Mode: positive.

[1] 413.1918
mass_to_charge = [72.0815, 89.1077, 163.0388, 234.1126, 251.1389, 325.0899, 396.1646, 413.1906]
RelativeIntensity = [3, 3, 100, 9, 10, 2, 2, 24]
annotation = ["", "", "C9H7O3+", "C13H16NO3+", "C13H19N2O3+", "", "", "precursor"]
Call: Composition C19H29N2O8+; not identified further. Class: Organooxygen compounds. Estimated probability 1.00. RT = 138 s

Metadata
Source: Zamia pumila
Acquired on: Orbitrap Fusion
Material: stem
Setting: botanical garden, adult live plants
Dataset: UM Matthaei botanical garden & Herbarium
Tags: Plant peptides
MassIVE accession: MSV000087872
